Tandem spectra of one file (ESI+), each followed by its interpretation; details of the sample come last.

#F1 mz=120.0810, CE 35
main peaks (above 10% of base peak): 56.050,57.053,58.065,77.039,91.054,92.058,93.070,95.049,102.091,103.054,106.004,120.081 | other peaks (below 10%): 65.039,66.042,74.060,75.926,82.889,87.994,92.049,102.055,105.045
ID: Ion formula C8H10N+; adduct and structure open. Estimated probability 1.00. Eluted at 4.2 min.
Annotated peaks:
  56.050 C3H6N+
  65.039 C5H5+
  77.039 C6H5+
  91.054 C7H7+
  92.049 C6H6N+
  93.070 C7H9+
  103.054 C8H7+
  120.081 C8H10N+ (precursor)

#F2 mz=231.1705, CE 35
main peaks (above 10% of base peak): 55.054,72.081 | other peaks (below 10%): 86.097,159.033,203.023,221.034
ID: C11H23N2O3+; most likely C11H22N2O3 as [M+H]+. No structure assigned. Class: Carboxylic acids and derivatives. Estimated probability 0.99. Eluted at 4.2 min.
Ranked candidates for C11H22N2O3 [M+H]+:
  Valylleucine, CC(C)CC(NC(=O)C(N)C(C)C)C(=O)O 8%
  ValylIsoleucine, CCC(C)C(NC(=O)C(N)C(C)C)C(=O)O 5%
  other 87%
Annotated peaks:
  55.054 C4H7+
  72.081 C4H10N+
  86.097 C5H12N+

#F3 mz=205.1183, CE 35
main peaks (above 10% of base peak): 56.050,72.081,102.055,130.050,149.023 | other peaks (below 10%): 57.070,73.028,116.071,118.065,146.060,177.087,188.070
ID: Ion formula C8H17N2O4+; adduct and structure open. Class: Carboxylic acids and derivatives. Estimated probability 0.97. Eluted at 4.3 min.
Annotated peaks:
  56.050 C3H6N+
  57.070 C4H9+
  72.081 C4H10N+
  73.028 C3H5O2+
  102.055 C4H8NO2+
  116.071 C5H10NO2+
  130.050 C5H8NO3+

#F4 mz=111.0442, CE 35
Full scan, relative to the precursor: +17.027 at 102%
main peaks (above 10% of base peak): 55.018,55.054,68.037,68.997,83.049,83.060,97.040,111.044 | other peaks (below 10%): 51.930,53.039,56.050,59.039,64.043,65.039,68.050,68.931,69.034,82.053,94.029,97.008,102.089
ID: Ion formula C6H7O2+; adduct and structure open. May be an in-source fragment. Estimated probability 0.97. Eluted at 4.3 min.
Annotated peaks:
  53.039 C4H5+
  55.018 C3H3O+
  55.054 C4H7+
  65.039 C5H5+
  68.997 C3HO2+
  69.034 C4H5O+
  83.049 C5H7O+
  111.044 C6H7O2+ (precursor)

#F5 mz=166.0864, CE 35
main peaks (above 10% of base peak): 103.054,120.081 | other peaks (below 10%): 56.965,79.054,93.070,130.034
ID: [M+H]+, C9H11NO2, C(N)(Cc1ccccc1)C(=O)O, Phenylalanine [level 2] Regioisomers cannot be ruled out by MS2. (Organic acids and derivatives > Carboxylic acids and derivatives). Eluted at 4.3 min.
Annotated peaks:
  79.054 C6H7+ (piece *c1ccccc1)
  93.070 C7H9+ (piece *Cc1ccccc1)
  103.054 C8H7+
  120.081 C8H10N+ phenylalanine immonium

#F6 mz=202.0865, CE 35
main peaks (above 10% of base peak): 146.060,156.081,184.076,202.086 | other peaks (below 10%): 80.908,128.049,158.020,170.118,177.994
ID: Formula C12H11NO2 ([M+H]+), rings plus double bonds: 8. No structure assigned. Eluted at 4.3 min.
Annotated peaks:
  128.049 C9H6N+
  146.060 C9H8NO+
  156.081 C11H10N+
  184.076 C12H10NO+
  202.086 C12H12NO2+ (precursor)

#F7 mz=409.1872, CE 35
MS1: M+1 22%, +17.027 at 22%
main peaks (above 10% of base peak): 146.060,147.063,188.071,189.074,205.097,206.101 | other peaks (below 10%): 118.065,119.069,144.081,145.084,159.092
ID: Ion formula C22H25N4O4+; adduct and structure open. Class: Indoles and derivatives. Estimated probability 0.99. Eluted at 4.4 min.
Ranked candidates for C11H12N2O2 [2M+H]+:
  Tryptophan, NC(Cc1c[nH]c2ccccc12)C(=O)O 30%
  other 70%
Annotated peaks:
  118.065 C8H8N+
  144.081 C10H10N+
  146.060 C9H8NO+
  159.092 C10H11N2+
  188.071 C11H10NO2+
  205.097 C11H13N2O2+

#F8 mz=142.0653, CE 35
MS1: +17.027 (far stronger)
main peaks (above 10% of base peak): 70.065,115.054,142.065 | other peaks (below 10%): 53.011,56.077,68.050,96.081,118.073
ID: Ion formula probably C10H8N+. Estimated probability 0.78. Eluted at 4.4 min.
Annotated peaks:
  115.054 C9H7+
  142.065 C10H8N+ (precursor)

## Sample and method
Acquired on: Thermo Orbitrap ID-X tribrid
Run type: pooled QC
This injection: material: Blood (plasma); chromatography: Reversed phase; Thermo Accucore C18 (100 2.1mm, 2.6um)
Project: Metabolomics of COVID patients
Repository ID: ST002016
